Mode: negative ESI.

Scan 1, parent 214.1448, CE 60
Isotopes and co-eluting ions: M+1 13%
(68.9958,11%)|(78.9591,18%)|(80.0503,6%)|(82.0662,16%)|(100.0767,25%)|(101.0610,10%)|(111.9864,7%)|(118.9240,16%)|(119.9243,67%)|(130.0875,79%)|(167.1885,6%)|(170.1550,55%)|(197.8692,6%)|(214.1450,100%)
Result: Peaks explained: 170.1550 C10H20NO-, 130.0875 C6H12NO2-. Ion C11H20NO3-, likely [M-H]- of C11H21NO3; structure open. Likely class: Carboxylic acids and derivatives. Retention 6.2 min.
Chance of each structure for C11H21NO3 [M-H]-: 6-(3-methylbutanoylamino)hexanoic acid, CC(C)CC(=O)NCCCCCC(=O)O: 0.14; 6-(pentanoylamino)hexanoic acid, CCCCC(=O)NCCCCCC(=O)O: 0.12; 4-methyl-2-(pentanoylamino)pentanoic acid, CCCCC(=O)NC(CC(C)C)C(=O)O (in silico): 0.09; 4-methyl-2-(2-methylbutanoylamino)pentanoic acid, CCC(C)C(=O)NC(CC(C)C)C(=O)O: 0.07; none of these: 0.58

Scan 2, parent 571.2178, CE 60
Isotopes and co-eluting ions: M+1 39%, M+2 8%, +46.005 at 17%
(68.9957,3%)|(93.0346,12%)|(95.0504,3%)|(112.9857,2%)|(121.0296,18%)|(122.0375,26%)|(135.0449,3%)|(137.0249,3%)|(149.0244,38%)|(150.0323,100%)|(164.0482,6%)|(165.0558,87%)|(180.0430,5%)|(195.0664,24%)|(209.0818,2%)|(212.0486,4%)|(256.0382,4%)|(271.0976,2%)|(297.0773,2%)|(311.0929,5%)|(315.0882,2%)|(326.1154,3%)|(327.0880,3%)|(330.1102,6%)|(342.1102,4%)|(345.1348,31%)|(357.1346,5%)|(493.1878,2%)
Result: Ion C30H35O11-, likely [M-H]- of C30H36O11; structure open. Retention 6.2 min.

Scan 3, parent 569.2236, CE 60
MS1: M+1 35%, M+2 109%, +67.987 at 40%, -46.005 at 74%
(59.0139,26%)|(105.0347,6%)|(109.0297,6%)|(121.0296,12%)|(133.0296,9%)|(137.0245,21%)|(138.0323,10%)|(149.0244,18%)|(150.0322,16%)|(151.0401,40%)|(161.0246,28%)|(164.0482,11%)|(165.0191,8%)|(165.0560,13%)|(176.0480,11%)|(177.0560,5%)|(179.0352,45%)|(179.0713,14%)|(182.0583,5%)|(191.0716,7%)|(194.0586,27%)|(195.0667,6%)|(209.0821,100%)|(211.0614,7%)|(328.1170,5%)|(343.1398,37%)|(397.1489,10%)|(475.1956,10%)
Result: Composition C27H37O13-; not identified further. Retention 6.2 min.

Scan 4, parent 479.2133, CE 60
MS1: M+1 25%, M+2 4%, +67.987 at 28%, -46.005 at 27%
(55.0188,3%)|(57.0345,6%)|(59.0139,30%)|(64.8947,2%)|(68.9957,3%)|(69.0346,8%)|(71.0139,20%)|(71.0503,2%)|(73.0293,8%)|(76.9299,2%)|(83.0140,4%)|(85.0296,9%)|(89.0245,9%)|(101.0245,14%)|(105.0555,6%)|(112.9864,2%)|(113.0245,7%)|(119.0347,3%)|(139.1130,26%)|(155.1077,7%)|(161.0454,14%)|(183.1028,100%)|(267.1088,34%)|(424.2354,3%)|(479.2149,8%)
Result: Composition C21H35O12-; not identified further. Retention 6.2 min.

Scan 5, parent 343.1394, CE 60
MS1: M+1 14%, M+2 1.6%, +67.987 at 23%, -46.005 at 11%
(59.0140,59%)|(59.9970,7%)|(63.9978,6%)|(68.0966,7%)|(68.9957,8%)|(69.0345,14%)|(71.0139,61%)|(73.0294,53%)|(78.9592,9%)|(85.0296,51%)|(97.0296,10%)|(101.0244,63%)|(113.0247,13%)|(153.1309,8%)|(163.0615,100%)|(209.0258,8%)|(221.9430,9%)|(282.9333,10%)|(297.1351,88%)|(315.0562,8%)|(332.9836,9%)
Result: Fragments: 297.1351 C15H21O6-, 163.0615 C6H11O5-, 101.0244 C4H5O3-. Composition C16H23O8-; not identified further. Retention 6.2 min.

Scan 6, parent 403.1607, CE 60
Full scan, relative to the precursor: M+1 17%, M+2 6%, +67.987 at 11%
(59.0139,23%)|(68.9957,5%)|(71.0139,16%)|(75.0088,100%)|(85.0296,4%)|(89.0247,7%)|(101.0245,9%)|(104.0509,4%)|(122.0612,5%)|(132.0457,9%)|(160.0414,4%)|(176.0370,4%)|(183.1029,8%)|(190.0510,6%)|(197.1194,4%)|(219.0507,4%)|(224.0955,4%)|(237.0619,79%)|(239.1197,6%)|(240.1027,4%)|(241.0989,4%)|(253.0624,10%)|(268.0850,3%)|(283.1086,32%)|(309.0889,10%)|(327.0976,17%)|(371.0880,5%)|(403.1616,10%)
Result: Ion C18H27O10-, likely [M-H]- of C18H28O10; structure open. Retention 6.2 min.

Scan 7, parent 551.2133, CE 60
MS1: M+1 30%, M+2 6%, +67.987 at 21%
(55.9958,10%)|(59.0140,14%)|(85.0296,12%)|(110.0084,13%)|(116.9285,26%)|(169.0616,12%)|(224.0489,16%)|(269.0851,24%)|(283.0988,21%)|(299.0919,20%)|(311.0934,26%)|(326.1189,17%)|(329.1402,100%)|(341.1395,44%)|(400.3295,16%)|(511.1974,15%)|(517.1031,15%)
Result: Fragment formulas: 341.1395 C20H21O5-, 329.1402 C19H21O5-, 311.0934 C18H15O5-, 299.0919 C17H15O5-. Composition C27H35O12-; not identified further. Retention 6.2 min.

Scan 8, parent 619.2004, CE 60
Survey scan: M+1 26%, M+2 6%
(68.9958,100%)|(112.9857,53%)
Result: Composition C28H36NaO14-; not identified further. Another ion of the same compound would help confirm this. Retention 6.2 min.

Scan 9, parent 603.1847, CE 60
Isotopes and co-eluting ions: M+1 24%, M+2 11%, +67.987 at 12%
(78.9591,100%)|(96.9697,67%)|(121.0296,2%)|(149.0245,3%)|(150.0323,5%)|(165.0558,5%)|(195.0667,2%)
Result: Formula C26H37O14P ([M-H]-), rings plus double bonds: 9. No structure assigned. Retention 6.3 min.

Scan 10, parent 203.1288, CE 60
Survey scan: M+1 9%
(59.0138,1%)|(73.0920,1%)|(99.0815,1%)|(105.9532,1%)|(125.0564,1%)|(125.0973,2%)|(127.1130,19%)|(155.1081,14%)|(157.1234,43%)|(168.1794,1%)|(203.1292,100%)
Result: Composition C10H19O4-; not identified further. Retention 6.3 min.

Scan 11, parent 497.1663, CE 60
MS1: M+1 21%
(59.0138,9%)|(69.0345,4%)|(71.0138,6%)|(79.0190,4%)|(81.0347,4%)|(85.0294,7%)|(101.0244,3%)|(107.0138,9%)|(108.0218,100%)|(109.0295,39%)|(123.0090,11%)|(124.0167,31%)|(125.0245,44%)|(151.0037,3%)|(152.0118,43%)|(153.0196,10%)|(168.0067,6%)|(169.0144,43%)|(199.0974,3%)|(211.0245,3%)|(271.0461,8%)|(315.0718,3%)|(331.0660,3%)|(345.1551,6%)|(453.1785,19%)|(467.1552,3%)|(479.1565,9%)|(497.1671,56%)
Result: Ion C23H29O12-, likely [M-H]- of C23H30O12; structure open. Retention 6.3 min.

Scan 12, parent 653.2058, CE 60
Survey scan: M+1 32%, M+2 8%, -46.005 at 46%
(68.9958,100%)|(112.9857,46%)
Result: Composition C28H36F3O14-; not identified further. Another ion of the same compound would help confirm this. Retention 6.3 min.

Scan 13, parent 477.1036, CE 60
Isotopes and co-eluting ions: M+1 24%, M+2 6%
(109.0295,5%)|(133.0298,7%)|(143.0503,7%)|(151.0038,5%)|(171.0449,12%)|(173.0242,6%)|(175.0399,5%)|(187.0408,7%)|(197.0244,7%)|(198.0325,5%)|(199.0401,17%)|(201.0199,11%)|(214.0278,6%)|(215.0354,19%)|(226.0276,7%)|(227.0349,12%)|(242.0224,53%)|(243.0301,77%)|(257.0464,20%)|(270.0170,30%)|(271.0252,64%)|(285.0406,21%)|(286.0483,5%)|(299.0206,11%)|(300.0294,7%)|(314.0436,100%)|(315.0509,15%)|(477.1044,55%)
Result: C22H22O12, seen as [M-H]-. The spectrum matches Isorhamnetin-3-O-glucoside, COc1cc(-c2oc3cc(O)cc(O)c3c(=O)c2OC2OC(CO)C(O)C(O)C2O)ccc1O (MSI level 2). Stereochemistry is not determined. Class: Phenylpropanoids and polyketides > Flavonoids. Retention 6.3 min.

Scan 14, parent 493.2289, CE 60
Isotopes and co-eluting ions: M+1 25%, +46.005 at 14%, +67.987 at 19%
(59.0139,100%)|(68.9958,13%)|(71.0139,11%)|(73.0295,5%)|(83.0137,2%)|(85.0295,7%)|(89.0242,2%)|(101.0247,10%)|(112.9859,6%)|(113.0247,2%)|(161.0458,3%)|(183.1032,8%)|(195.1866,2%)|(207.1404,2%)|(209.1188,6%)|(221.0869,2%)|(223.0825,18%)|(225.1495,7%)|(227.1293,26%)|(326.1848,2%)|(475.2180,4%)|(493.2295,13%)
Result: Composition C22H37O12-; not identified further. Retention 6.3 min.

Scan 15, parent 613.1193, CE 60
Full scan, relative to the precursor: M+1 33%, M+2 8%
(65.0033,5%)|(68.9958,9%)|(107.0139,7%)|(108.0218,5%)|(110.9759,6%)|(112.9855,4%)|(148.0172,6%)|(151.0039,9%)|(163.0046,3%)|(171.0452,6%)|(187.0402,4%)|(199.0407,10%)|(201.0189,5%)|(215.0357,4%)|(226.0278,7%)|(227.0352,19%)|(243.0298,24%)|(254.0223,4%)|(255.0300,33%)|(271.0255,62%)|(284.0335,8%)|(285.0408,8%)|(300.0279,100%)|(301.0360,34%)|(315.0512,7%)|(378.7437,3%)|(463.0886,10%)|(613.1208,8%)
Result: Ion C29H25O15-, likely [M-H]- of C29H26O15; structure open. Likely class: Flavonoids. Retention 6.3 min.
Chance of each structure for C29H26O15 [M-H]-: COc1cc(C(=O)OCC2OC(Oc3c(-c4ccc(O)c(O)c4)oc4cc(O)cc(O)c4c3=O)C(O)C(O)C2O)ccc1O (in silico): 0.08; COc1cc(C(=O)OC2C(Oc3c(-c4ccc(O)c(O)c4)oc4cc(O)cc(O)c4c3=O)OC(CO)C(O)C2O)ccc1O (in silico): 0.03; none of these: 0.89

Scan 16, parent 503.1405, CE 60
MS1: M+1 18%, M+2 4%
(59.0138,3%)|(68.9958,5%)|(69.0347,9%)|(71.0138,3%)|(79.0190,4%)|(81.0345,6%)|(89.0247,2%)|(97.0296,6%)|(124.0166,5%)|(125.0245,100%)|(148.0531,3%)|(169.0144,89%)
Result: Fragment formulas: 169.0144 C7H5O5-, 125.0245 C6H5O3-. Ion C21H27O14-, likely [M-H]- of C21H28O14; structure open. Retention 6.3 min.

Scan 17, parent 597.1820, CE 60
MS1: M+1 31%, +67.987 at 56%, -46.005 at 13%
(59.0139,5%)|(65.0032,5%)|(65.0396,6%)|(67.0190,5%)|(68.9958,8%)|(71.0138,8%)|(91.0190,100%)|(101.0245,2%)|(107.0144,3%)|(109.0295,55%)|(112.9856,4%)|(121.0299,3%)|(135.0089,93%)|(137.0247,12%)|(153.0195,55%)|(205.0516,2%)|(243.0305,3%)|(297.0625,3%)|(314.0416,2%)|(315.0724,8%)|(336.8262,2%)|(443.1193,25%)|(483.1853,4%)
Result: Composition C27H33O15-; not identified further. Retention 6.3 min.

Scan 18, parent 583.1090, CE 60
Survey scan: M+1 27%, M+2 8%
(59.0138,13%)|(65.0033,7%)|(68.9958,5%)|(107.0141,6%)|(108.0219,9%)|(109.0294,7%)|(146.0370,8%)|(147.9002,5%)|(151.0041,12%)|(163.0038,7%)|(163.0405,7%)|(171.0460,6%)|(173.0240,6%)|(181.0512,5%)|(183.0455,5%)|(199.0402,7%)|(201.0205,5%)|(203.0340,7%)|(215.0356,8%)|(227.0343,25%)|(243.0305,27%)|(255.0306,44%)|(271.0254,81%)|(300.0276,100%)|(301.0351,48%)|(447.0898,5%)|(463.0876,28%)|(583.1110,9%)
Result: Fragments: 463.0876 C21H19O12-, 301.0351 C15H9O7-. Ion C28H23O14-, likely [M-H]- of C28H24O14; structure open. Likely class: Flavonoids. Retention 6.3 min.
Chance of each structure for C28H24O14 [M-H]-: quercetin 3-(6''-p-hydroxybenzoylgalactoside), O=C(OCC1OC(Oc2c(-c3ccc(O)c(O)c3)oc3cc(O)cc(O)c3c2=O)C(O)C(O)C1O)c1ccc(O)cc1: 0.14; O=C(OC1C(Oc2c(-c3ccc(O)c(O)c3)oc3cc(O)cc(O)c3c2=O)OC(CO)C(O)C1O)c1ccc(O)cc1 (in silico): 0.12; none of these: 0.74

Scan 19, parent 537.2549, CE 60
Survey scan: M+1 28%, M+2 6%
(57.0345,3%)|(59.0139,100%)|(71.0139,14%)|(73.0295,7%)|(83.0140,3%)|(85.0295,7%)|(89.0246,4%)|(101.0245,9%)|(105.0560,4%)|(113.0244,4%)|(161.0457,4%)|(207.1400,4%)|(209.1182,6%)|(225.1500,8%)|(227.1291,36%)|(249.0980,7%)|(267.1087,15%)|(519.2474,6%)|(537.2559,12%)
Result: Fragments: 227.1291 C12H19O4-, 59.0139 C2H3O2-. Composition C24H41O13-; not identified further. Retention 6.3 min.

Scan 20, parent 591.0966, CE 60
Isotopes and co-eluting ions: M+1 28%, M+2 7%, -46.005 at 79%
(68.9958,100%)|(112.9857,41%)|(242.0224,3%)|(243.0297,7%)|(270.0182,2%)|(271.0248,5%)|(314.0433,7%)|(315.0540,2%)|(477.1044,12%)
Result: Composition C24H22F3O14-; not identified further. Likely class: Flavonoids. Another ion of the same compound would help confirm this. Retention 6.3 min.

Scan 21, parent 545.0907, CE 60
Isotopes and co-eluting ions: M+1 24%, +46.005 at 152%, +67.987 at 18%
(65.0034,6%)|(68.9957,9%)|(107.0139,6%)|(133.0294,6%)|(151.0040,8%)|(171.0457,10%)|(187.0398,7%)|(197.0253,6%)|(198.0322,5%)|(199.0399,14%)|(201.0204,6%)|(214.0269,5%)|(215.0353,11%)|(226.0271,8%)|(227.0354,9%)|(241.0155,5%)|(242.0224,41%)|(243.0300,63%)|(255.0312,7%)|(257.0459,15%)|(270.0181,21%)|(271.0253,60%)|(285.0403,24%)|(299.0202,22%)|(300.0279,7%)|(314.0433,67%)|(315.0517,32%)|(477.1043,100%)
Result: Unknown. Retention 6.3 min.

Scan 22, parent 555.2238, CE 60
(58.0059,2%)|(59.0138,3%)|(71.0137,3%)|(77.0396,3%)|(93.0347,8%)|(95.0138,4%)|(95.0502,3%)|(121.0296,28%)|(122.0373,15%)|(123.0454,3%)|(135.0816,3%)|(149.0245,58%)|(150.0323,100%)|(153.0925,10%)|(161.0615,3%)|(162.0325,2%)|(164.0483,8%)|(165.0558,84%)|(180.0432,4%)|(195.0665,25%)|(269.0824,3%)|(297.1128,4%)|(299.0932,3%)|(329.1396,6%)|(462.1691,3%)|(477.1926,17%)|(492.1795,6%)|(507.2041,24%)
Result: Composition C30H35O10-; not identified further. Retention 6.4 min.

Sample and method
Species: Quercus ilex
Mass spectrometer: Thermo Q Exactive Orbitrap
Time: day 12
Material: leaf
Method: negative mode
Treatment: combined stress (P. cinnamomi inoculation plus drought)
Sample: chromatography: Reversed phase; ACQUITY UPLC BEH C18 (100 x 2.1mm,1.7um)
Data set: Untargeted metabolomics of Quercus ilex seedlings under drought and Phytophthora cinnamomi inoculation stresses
